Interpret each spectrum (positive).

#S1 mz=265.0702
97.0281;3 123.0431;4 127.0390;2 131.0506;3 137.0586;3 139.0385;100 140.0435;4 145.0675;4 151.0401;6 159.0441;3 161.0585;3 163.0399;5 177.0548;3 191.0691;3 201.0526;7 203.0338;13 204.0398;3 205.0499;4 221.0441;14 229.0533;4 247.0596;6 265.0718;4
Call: Ion C13H13O6+, likely [M+H]+ of C13H12O6; structure open. Retention 102 s.
Peaks: 265.0718 C13H13O6+ (precursor) | 247.0596 C13H11O5+ | 221.0441 C11H9O5+ | 205.0499 C11H9O4+ | 203.0338 C11H7O4+ | 139.0385 C7H7O3+

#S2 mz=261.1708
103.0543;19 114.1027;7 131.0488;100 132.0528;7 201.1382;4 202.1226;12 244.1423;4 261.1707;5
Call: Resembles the [M+H]+ spectrum of Coumaroyl agmatine (NC(N)=NCCCCNC(=O)C=Cc1ccc(O)cc1, m/z 277.1659); the precursor differs by -O. So [M+H]+ of C14H20N4O. Likely change: one oxygen fewer (a deoxy form). Retention 183 s.
Peaks: 261.1707 C14H21N4O+ (precursor) | 202.1226 C13H16NO+ | 201.1382 C13H17N2+ | 131.0488 C9H7O+ | 114.1027 C5H12N3+ | 103.0543 C8H7+

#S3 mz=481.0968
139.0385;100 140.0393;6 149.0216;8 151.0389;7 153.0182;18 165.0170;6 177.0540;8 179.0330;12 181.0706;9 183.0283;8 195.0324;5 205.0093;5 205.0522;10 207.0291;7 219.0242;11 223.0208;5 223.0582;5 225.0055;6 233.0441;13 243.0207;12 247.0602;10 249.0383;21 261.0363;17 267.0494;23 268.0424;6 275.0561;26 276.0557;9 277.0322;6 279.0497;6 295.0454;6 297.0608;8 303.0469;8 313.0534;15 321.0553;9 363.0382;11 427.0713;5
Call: Ion C21H21O13+, likely [M+H]+ of C21H20O13; structure open. Retention 45 s.
Peaks: 313.0534 C13H13O9+ | 297.0608 C13H13O8+ | 295.0454 C13H11O8+ | 279.0497 C13H11O7+ | 267.0494 C12H11O7+ | 249.0383 C12H9O6+ | 247.0602 C13H11O5+ | 233.0441 C12H9O5+ | 207.0291 C10H7O5+ | 183.0283 C8H7O5+ | 181.0706 C6H13O6+ | 179.0330 C9H7O4+ | 177.0540 C10H9O3+ | 165.0170 C8H5O4+ | 153.0182 C7H5O4+ | 151.0389 C8H7O3+ | 139.0385 C7H7O3+
Possible structures for C21H20O13 [M+H]+ (probability): 0.29 O=C1OC(C(O)CO)C2(O)Oc3cc(O)c4c(c3C12O)OC(c1cc(O)c(O)c(O)c1)C(O)C4 | 0.71 not listed

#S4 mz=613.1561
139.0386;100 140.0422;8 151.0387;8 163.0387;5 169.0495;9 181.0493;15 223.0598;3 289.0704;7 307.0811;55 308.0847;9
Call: The ion is C30H29O14+. Likely class: Flavonoids. Retention 87 s.
Peaks: 307.0811 C15H15O7+ | 289.0704 C15H13O6+ | 181.0493 C9H9O4+ | 169.0495 C8H9O4+ | 163.0387 C9H7O3+ | 151.0387 C8H7O3+ | 139.0386 C7H7O3+

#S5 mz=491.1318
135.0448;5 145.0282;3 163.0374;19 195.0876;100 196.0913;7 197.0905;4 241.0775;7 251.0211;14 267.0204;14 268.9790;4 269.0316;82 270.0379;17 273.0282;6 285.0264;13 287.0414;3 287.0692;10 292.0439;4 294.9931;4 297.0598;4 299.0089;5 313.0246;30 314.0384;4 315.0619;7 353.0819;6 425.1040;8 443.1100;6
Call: Not annotated. Retention 138 s.

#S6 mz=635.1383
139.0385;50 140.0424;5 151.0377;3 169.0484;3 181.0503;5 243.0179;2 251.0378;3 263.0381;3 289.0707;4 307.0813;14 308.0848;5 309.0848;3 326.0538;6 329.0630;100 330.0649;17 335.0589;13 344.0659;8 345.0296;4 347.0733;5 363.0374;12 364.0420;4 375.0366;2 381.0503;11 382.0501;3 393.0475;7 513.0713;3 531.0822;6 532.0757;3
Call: The ion is C30H28NaO14+. Likely class: Flavonoids. Retention 92 s.
Peaks: 347.0733 C15H16NaO8+ | 329.0630 C15H14NaO7+ | 307.0813 C15H15O7+ | 139.0385 C7H7O3+

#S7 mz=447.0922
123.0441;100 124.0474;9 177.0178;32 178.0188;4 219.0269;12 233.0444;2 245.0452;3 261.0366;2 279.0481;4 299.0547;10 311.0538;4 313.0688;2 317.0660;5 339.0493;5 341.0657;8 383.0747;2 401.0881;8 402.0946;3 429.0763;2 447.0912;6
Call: The ion is C21H19O11+. Retention 38 s.
Peaks: 447.0912 C21H19O11+ (precursor) | 341.0657 C18H13O7+ | 339.0493 C18H11O7+ | 317.0660 C16H13O7+ | 299.0547 C16H11O6+ | 279.0481 C13H11O7+ | 177.0178 C9H5O4+ | 123.0441 C7H7O2+

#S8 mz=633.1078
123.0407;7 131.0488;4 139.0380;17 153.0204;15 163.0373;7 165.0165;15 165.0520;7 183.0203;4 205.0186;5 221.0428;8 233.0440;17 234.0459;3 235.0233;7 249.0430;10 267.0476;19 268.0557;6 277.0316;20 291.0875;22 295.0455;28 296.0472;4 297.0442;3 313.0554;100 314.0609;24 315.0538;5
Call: The ion is C28H25O17+. Retention 112 s.
Peaks: 315.0538 C9H15O12+ | 313.0554 C13H13O9+ | 295.0455 C13H11O8+ | 235.0233 C11H7O6+ | 233.0440 C12H9O5+ | 205.0186 C3H9O10+ | 139.0380 C7H7O3+

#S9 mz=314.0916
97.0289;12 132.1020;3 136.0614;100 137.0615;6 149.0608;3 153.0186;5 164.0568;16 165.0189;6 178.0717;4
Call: Putatively 5'-Deoxy-5'-(methylsulfinyl)adenosine (C11H15N5O4S, [M+H]+): c1nc2c(N)ncnc2n1C1OC(CS(C)=O)C(O)C1O. Compound class: Nucleosides, nucleotides, and analogues > 5'-deoxyribonucleosides. Retention 22 s.
Peaks: 178.0717 C7H8N5O+ | 164.0568 C6H6N5O+ | 136.0614 C5H6N5+ protonated adenine | 97.0289 C5H5O2+

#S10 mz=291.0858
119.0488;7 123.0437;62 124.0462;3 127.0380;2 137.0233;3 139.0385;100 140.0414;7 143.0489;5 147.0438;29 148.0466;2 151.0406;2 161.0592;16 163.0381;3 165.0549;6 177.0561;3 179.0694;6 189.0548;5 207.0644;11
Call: [M+H]+ of epicatechin (C15H14O6); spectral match. Oc1cc(O)c2c(c1)OC(c1ccc(O)c(O)c1)C(O)C2 Could also be 3`,4,4`,5,7-Pentahydroxyflavan (Oc1cc(O)c2c(c1)OC(c1ccc(O)c(O)c1)CC2O). Class: Flavonoids. Retention 104 s.
Peaks: 207.0644 C11H11O4+ | 189.0548 C11H9O3+ | 179.0694 C10H11O3+ | 165.0549 C9H9O3+ | 163.0381 C9H7O3+ | 161.0592 C10H9O2+ | 147.0438 C9H7O2+ | 143.0489 C10H7O+ | 139.0385 C7H7O3+ | 137.0233 C7H5O3+ | 127.0380 C6H7O3+ | 123.0437 C7H7O2+ | 119.0488 C8H7O+

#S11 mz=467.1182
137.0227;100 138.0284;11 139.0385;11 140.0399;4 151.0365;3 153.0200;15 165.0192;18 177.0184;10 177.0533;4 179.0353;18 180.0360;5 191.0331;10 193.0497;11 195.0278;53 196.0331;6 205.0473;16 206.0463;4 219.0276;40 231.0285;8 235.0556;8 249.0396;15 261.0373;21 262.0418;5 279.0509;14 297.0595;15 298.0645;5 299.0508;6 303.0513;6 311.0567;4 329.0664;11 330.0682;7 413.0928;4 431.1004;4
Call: Ion C21H23O12+, likely [M+H]+ of C21H22O12; structure open. Retention 177 s.
Peaks: 329.0664 C17H13O7+ | 297.0595 C13H13O8+ | 249.0396 C12H9O6+ | 231.0285 C12H7O5+ | 219.0276 C11H7O5+ | 195.0278 C9H7O5+ | 193.0497 C10H9O4+ | 191.0331 C10H7O4+ | 177.0184 C9H5O4+ | 139.0385 C7H7O3+ | 137.0227 C7H5O3+

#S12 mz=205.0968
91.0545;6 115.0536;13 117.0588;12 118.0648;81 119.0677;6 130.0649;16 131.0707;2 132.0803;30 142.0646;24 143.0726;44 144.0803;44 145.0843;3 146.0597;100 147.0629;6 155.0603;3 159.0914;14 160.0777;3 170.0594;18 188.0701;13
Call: Neutral formula C11H12N2O2 ([M+H]+); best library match Tryptophan, SMILES NC(Cc1c[nH]c2ccccc12)C(=O)O. Class: Organoheterocyclic compounds > Indoles and derivatives. Retention 56 s.
Peaks: 188.0701 C11H10NO2+ | 170.0594 C11H8NO+ | 159.0914 C10H11N2+ tryptophan immonium | 146.0597 C9H8NO+ | 144.0803 C10H10N+ | 143.0726 C10H9N+• | 142.0646 C10H8N+ | 132.0803 C9H10N+ (piece *Cc1c[nH]c2ccccc12) | 130.0649 C9H8N+ indolylmethyl (quinolinium) | 118.0648 C8H8N+ (piece *c1c[nH]c2ccccc12) | 115.0536 C9H7+ | 91.0545 C7H7+

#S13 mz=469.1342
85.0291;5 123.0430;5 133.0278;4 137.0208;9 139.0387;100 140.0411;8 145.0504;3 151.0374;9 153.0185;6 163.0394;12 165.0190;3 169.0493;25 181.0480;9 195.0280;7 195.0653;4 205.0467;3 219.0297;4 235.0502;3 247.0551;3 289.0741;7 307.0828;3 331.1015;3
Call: Ion C21H25O12+, likely [M+H]+ of C21H24O12; structure open. Likely class: Flavonoids. Retention 182 s.
Peaks: 195.0653 C10H11O4+ | 195.0280 C9H7O5+ | 169.0493 C8H9O4+ | 163.0394 C9H7O3+ | 153.0185 C7H5O4+ | 139.0387 C7H7O3+ | 123.0430 C7H7O2+ | 85.0291 C4H5O2+

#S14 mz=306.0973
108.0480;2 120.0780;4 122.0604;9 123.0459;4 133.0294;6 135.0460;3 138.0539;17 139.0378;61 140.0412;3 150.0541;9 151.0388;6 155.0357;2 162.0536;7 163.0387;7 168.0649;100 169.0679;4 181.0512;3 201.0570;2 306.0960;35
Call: Ion C15H16NO6+, likely [M+H]+ of C15H15NO6; structure open. Retention 32 s.
Peaks: 306.0960 C15H16NO6+ (precursor) | 168.0649 C8H10NO3+ | 163.0387 C9H7O3+ | 151.0388 C8H7O3+ | 150.0541 C8H8NO2+ | 139.0378 C7H7O3+ | 138.0539 C7H8NO2+ | 122.0604 C7H8NO+
Possible structures for C15H15NO6 [M+H]+ (probability): 0.15 Nc1c(O)cc(C2Oc3cc(O)cc(O)c3CC2O)cc1O | 0.04 Nc1cc(C2Oc3cc(O)cc(O)c3CC2O)cc(O)c1O (in silico) | 0.81 not listed

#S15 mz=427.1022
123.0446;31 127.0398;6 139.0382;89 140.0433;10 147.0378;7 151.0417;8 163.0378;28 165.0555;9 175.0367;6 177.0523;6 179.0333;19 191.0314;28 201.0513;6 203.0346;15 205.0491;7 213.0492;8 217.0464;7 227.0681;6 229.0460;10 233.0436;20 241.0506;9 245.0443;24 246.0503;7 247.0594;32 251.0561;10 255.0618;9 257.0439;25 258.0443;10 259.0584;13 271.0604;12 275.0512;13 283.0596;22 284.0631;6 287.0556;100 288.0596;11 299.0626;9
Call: Ion C22H19O9+, likely [M+H]+ of C22H18O9; structure open. Retention 168 s.
Peaks: 287.0556 C15H11O6+ | 283.0596 C16H11O5+ | 271.0604 C15H11O5+ | 259.0584 C14H11O5+ | 257.0439 C14H9O5+ | 247.0594 C13H11O5+ | 245.0443 C13H9O5+ | 233.0436 C12H9O5+ | 205.0491 C11H9O4+ | 179.0333 C9H7O4+ | 163.0378 C9H7O3+ | 139.0382 C7H7O3+ | 123.0446 C7H7O2+

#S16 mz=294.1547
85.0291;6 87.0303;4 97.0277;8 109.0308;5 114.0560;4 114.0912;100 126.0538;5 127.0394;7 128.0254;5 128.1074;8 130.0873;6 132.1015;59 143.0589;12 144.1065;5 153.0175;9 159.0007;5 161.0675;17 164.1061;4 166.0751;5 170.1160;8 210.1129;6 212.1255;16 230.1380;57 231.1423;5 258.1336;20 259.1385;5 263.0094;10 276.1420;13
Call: Ion C12H24NO7+, likely [M+H]+ of C12H23NO7; structure open. Retention 26 s.
Peaks: 258.1336 C12H20NO5+ | 230.1380 C11H20NO4+ | 210.1129 C11H16NO3+ | 164.1061 C10H14NO+ | 153.0175 C7H5O4+ | 132.1015 C6H14NO2+ | 128.1074 C7H14NO+ | 127.0394 C6H7O3+ | 126.0538 C6H8NO2+ | 114.0912 C6H12NO+ | 97.0277 C5H5O2+ | 85.0291 C4H5O2+
Possible structures for C12H23NO7 [M+H]+ (probability): 0.06 CC=CC(O)C(N)COC1OC(CO)C(O)C(O)C1O | 0.04 CC(=O)NCCCCOC1OC(CO)C(O)C(O)C1O (in silico) | 0.90 not listed

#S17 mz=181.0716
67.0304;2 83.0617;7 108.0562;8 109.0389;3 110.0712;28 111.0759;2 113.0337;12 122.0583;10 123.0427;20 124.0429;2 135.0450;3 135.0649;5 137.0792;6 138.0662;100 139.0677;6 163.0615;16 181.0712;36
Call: [M+H]+ of Theobromine (C7H8N4O2); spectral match. Cn1cnc2c1c(=O)[nH]c(=O)n2C. Class: Organoheterocyclic compounds > Imidazopyrimidines. Retention 43 s.
Peaks: 181.0712 C7H9N4O2+ (precursor) | 163.0615 C7H7N4O+ | 138.0662 C6H8N3O+ | 113.0337 C4H5N2O2+ | 110.0712 C5H8N3+ | 108.0562 C5H6N3+

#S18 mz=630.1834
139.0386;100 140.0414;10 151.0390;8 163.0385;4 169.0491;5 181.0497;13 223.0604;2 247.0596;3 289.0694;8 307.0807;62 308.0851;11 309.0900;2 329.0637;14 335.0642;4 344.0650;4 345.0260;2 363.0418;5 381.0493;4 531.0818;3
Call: The ion is C30H32NO14+. Likely class: Flavonoids. Retention 99 s.
Peaks: 329.0637 C17H13O7+ | 307.0807 C15H15O7+ | 289.0694 C15H13O6+ | 181.0497 C9H9O4+ | 169.0491 C8H9O4+ | 163.0385 C9H7O3+ | 151.0390 C8H7O3+ | 139.0386 C7H7O3+

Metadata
Source given for the study: food metagenome
Instrument: maXis
Preparation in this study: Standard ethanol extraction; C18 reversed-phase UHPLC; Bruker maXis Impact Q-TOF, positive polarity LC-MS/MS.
Study design: Global FoodOmics survey of metabolites in many fruits and vegetables, extracted with ethanol. Each run is a different food item, with no experimental treatment groups, plus blanks and a standard mix.
Extract: ethanol
Method: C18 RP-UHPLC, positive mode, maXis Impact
Data set: GFOP - Food - Plate12 fruit vegetable
